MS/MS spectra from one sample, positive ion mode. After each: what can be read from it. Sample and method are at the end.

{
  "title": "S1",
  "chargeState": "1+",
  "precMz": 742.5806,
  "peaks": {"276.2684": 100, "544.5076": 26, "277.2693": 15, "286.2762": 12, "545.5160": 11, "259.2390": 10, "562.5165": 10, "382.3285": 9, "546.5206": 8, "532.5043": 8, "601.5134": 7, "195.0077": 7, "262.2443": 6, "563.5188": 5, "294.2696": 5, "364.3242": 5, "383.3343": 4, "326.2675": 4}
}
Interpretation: Lipid HexCer 36:2;O3 (C42H79NO9, [M+H]+); chains and positions are not fixed. Elutes at 9.1 min.
Peak assignments: m/z 563.5188 C40H67O+ (loss of C2H13NO8); m/z 562.5165 C36H68NO3+ (loss of C6H12O6); m/z 546.5206 C36H68NO2+ (loss of C6H12O7); m/z 545.5160 C33H69O5+ (loss of C9H11NO4); m/z 544.5076 C36H66NO2+ (loss of C6H14O7); m/z 364.3242 C23H42NO2+; m/z 326.2675 C19H36NO3+; m/z 286.2762 C17H36NO2+; m/z 276.2684 C19H34N+

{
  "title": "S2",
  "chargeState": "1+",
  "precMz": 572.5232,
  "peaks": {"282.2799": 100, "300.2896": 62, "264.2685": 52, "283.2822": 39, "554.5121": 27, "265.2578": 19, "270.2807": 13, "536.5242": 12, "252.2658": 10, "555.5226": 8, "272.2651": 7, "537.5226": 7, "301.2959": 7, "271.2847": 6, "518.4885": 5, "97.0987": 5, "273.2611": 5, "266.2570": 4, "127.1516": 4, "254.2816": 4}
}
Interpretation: C34H70NO5+; most likely C34H69NO5 as [M+H]+. No structure assigned. Elutes at 9.2 min.
Peak assignments: m/z 554.5121 C34H68NO4+ (loss of H2O); m/z 300.2896 C18H38NO2+; m/z 282.2799 C18H36NO+; m/z 270.2807 C17H36NO+; m/z 264.2685 C18H34N+

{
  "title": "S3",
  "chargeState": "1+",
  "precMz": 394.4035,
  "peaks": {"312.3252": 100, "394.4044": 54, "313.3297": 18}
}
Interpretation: C26H52NO+; most likely C26H51NO as [M+H]+. No structure assigned. Likely class: Fatty Acyls. Elutes at 9.3 min.
Peak assignments: m/z 394.4044 precursor; m/z 312.3252 C20H42NO+ (loss of C6H10)
Ranked candidates for C26H51NO [M+H]+: CCCCCCCCCCCCCCCCCCCC(=O)NC1CCCCC1 (in silico), p=0.17; something else, p=0.83

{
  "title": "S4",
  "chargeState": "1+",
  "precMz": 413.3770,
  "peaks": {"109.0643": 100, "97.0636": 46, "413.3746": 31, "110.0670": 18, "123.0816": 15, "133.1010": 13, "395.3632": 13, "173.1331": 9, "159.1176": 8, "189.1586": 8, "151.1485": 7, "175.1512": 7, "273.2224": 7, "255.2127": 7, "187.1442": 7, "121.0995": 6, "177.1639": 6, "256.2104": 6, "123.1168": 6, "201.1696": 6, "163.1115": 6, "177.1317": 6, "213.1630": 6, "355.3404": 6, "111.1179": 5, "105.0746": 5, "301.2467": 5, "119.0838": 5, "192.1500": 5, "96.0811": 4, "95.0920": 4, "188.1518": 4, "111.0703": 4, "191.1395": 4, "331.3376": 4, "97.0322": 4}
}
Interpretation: The ion is C29H49O+. Likely class: Steroids and steroid derivatives. Elutes at 9.9 min.
Peak assignments: m/z 413.3746 precursor; m/z 331.3376 C24H43+ (loss of C5H6O); m/z 273.2224 C19H29O+ (loss of C10H20); m/z 255.2127 C19H27+ (loss of C10H22O); m/z 213.1630 C16H21+; m/z 177.1639 C13H21+; m/z 173.1331 C13H17+; m/z 163.1115 C11H15O+; m/z 159.1176 C12H15+; m/z 151.1485 C11H19+; m/z 133.1010 C10H13+; m/z 123.1168 C9H15+; m/z 123.0816 C8H11O+; m/z 111.1179 C8H15+; m/z 109.0643 C7H9O+
Ranked candidates for C29H48O [M+H]+: CCC1CC2=CC(=O)CCC2(C)C2CCC3(C)C(C(C)CCCC(C)C)CCC3C12, p=0.09; CC(C)CCCC(C)C1CCC2C3C(CCC12C)C1(C)CCC(=O)C=C1CC3(C)C, p=0.09; CC(C)C(C)CCC(C)C1CCC2C3C(C)CC4=CC(=O)CCC4(C)C3CCC12C, p=0.08; something else, p=0.74

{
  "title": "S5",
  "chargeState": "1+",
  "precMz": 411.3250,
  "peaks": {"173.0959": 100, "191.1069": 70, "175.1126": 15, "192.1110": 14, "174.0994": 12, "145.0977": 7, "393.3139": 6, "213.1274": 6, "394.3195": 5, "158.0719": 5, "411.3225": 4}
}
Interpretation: The ion is C28H43O2+. Likely class: Steroids and steroid derivatives. Elutes at 7.8 min.
Peak assignments: m/z 411.3225 precursor; m/z 393.3139 C28H41O+ (loss of H2O); m/z 213.1274 C15H17O+ (loss of C13H26O); m/z 191.1069 C12H15O2+; m/z 175.1126 C12H15O+; m/z 173.0959 C12H13O+

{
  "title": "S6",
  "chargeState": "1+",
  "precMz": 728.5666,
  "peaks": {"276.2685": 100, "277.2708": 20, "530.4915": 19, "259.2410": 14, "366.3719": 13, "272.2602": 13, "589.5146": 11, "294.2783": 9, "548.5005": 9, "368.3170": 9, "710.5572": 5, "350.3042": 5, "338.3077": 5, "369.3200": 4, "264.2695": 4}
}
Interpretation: Lipid HexCer 35:2;O3 (C41H77NO9, [M+H]+); chains and positions are not fixed. Elutes at 8.8 min.
Peak assignments: m/z 710.5572 C41H76NO8+ (loss of H2O); m/z 548.5005 C35H66NO3+ (loss of C6H12O6); m/z 530.4915 C35H64NO2+ (loss of C6H14O7); m/z 368.3170 C22H42NO3+; m/z 366.3719 C24H48NO+; m/z 350.3042 C22H40NO2+; m/z 338.3077 C21H40NO2+; m/z 294.2783 C19H36NO+; m/z 276.2685 C19H34N+; m/z 272.2602 C16H34NO2+; m/z 264.2695 C18H34N+; m/z 259.2410 C19H31+

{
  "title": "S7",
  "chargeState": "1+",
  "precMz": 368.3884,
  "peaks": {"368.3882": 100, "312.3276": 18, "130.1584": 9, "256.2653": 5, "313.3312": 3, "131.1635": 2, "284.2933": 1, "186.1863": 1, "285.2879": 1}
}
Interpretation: C24H50NO+; most likely C24H49NO as [M+H]+. No structure assigned. Likely class: Fatty Acyls. Elutes at 9.3 min.
Peak assignments: m/z 368.3882 precursor; m/z 312.3276 C20H42NO+ (loss of C4H8); m/z 284.2933 C18H38NO+ (loss of C6H12); m/z 256.2653 C16H34NO+ (loss of C8H16); m/z 186.1863 C11H24NO+ (loss of C13H26); m/z 130.1584 C8H20N+
Ranked candidates for C24H49NO [M+H]+: N,N-dibutylhexadecanamide, CCCCCCCCCCCCCCCC(=O)N(CCCC)CCCC, p=0.29; CCCCCCCCCCCCCCCC(=O)N(CC(C)C)CC(C)C (in silico), p=0.10; something else, p=0.61

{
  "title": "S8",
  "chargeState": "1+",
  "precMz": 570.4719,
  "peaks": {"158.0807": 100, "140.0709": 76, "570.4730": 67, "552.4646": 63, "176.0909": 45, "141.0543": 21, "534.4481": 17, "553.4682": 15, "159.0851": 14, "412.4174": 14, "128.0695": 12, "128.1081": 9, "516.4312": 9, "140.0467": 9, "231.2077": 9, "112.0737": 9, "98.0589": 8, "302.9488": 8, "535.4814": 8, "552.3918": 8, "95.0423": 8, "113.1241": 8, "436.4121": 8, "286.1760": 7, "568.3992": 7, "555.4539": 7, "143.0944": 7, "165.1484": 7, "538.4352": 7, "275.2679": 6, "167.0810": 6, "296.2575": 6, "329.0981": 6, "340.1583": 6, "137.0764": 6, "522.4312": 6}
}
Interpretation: Ion formula probably C33H64NO6+. Elutes at 9.0 min.
Peak assignments: m/z 570.4730 precursor; m/z 552.4646 C33H62NO5+ (loss of H2O); m/z 534.4481 C33H60NO4+ (loss of 2 H2O); m/z 436.4121 C28H54NO2+ (loss of C5H10O4); m/z 412.4174 C26H54NO2+ (loss of C7H10O4); m/z 296.2575 C18H34NO2+; m/z 176.0909 C7H14NO4+; m/z 158.0807 C7H12NO3+; m/z 141.0543 C7H9O3+; m/z 140.0709 C7H10NO2+; m/z 128.1081 C7H14NO+; m/z 128.0695 C6H10NO2+; m/z 98.0589 C5H8NO+

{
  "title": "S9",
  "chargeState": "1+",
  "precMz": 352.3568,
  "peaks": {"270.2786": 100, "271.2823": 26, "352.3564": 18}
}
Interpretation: C23H46NO+; most likely C23H45NO as [M+H]+. No structure assigned. Elutes at 8.6 min.
Peak assignments: m/z 352.3564 precursor; m/z 270.2786 C17H36NO+ (loss of C6H10)
Ranked candidates for C23H45NO [M+H]+: N-cyclohexylheptadecanamide, CCCCCCCCCCCCCCCCC(=O)NC1CCCCC1, p=0.25; CCCCCCCCCCCCCCCC(=O)N(C)C1CCCCC1 (in silico), p=0.04; something else, p=0.71

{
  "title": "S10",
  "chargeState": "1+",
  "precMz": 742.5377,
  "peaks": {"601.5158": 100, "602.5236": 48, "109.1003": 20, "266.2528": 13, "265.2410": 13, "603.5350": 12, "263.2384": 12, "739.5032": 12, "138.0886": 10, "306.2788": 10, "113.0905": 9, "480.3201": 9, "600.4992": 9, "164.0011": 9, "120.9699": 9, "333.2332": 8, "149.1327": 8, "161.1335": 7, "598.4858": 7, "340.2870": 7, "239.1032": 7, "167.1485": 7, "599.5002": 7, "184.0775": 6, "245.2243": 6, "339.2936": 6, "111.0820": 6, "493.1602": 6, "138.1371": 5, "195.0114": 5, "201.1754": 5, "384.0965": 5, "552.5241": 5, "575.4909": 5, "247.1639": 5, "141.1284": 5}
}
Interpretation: The ion is C41H77NO8P+. Likely class: Glycerophospholipids. Elutes at 8.1 min.
Peak assignments: m/z 603.5350 C39H71O4+ (loss of C2H6NO4P); m/z 602.5236 C35H73NO4P+ (loss of C6H4O4); m/z 601.5158 C39H69O4+ (loss of C2H8NO4P); m/z 600.4992 C38H66NO4+ (loss of C3H11O4P); m/z 340.2870 C20H38NO3+; m/z 306.2788 C20H36NO+; m/z 263.2384 C18H31O+; m/z 239.1032 C9H20O5P+; m/z 161.1335 C12H17+; m/z 149.1327 C11H17+; m/z 141.1284 C9H17O+; m/z 120.9699 C2H2O4P+; m/z 109.1003 C8H13+

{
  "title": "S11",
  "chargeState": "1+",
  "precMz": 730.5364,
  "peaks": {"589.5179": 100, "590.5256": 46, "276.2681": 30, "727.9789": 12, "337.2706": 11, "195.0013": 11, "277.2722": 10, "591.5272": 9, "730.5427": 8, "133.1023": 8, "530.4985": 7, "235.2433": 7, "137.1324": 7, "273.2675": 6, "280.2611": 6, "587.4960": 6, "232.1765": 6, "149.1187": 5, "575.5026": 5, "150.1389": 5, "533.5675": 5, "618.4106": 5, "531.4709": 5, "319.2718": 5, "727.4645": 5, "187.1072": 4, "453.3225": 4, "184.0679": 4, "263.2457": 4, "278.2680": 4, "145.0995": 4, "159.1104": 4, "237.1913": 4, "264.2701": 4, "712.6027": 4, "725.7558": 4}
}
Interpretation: Lipid: PE 35:2 (C40H76NO8P, [M+H]+). Elutes at 8.9 min.
Peak assignments: m/z 730.5427 precursor; m/z 618.4106 C32H61NO8P+ (loss of C8H16); m/z 590.5256 C34H73NO4P+ (loss of C6H4O4); m/z 589.5179 C38H69O4+ (loss of C2H8NO4P); m/z 575.5026 C37H67O4+ (loss of C3H10NO4P); m/z 533.5675 C37H73O+ (loss of C3H4NO7P); m/z 276.2681 C19H34N+; m/z 264.2701 C18H34N+; m/z 235.2433 C17H31+; m/z 137.1324 C10H17+; m/z 133.1023 C10H13+

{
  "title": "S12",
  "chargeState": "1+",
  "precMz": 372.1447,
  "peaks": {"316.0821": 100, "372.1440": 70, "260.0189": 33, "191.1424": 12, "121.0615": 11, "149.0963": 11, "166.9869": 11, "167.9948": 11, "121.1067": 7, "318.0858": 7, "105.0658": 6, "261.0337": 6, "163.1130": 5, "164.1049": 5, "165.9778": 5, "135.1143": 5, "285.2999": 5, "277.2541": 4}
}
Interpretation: C21H26NOS2+; most likely C21H25NOS2 as [M+H]+. No structure assigned. Likely class: Benzothiazoles. Elutes at 7.8 min.
Peak assignments: m/z 372.1440 precursor; m/z 316.0821 C17H18NOS2+ (loss of C4H8); m/z 260.0189 C13H10NOS2+ (loss of C8H16); m/z 191.1424 C13H19O+ (loss of C8H7NS2); m/z 167.9948 C7H6NS2+; m/z 166.9869 C7H5NS2+•; m/z 165.9778 C7H4NS2+; m/z 163.1130 C11H15O+; m/z 149.0963 C10H13O+
Ranked candidates for C21H25NOS2 [M+H]+: CC(C)(C)c1cc(Sc2nc3ccccc3s2)cc(C(C)(C)C)c1O (in silico), p=0.10; CC(C)(C)c1cc(Sc2nc3ccccc3s2)c(O)c(C(C)(C)C)c1 (in silico), p=0.06; something else, p=0.84

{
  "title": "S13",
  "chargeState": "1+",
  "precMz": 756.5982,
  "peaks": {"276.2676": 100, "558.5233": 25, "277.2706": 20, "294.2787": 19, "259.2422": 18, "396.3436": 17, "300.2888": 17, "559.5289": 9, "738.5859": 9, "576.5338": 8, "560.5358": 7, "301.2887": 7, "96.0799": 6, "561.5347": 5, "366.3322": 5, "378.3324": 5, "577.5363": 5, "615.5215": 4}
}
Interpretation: C43H82NO9+; most likely C43H81NO9 as [M+H]+. No structure assigned. Likely class: Sphingolipids. Elutes at 9.3 min.
Peak assignments: m/z 738.5859 C43H80NO8+ (loss of H2O); m/z 615.5215 C36H71O7+ (loss of C7H11NO2); m/z 577.5363 C41H69O+ (loss of C2H13NO8); m/z 576.5338 C37H70NO3+ (loss of C6H12O6); m/z 558.5233 C37H68NO2+ (loss of C6H14O7); m/z 301.2887 C22H37+; m/z 300.2888 C18H38NO2+; m/z 294.2787 C19H36NO+; m/z 276.2676 C19H34N+; m/z 259.2422 C19H31+; m/z 96.0799 C6H10N+

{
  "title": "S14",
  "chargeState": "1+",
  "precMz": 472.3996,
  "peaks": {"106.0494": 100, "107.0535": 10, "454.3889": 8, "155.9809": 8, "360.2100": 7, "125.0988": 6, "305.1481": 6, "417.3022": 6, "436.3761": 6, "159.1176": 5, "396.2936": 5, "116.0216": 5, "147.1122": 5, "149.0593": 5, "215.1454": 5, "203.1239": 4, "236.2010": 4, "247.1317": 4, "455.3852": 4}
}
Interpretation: The ion is C27H54NO5+. Elutes at 8.5 min.
Peak assignments: m/z 454.3889 C27H52NO4+ (loss of H2O); m/z 436.3761 C27H50NO3+ (loss of 2 H2O); m/z 236.2010 C15H26NO+; m/z 159.1176 C12H15+; m/z 149.0593 C9H9O2+; m/z 106.0494 C3H8NO3+

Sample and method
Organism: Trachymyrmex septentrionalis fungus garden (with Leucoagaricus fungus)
Mass spectrometer: maXis
Latitude and longitude as deposited: 34.58 N, 78.45 W
Extract: dichloromethane-methanol 2:1
Health: healthy
Material: fungus garden
Method: UPLC C18 reversed phase, maXis Q-TOF, ESI positive
Setting: North Carolina (colony collection site)
Title: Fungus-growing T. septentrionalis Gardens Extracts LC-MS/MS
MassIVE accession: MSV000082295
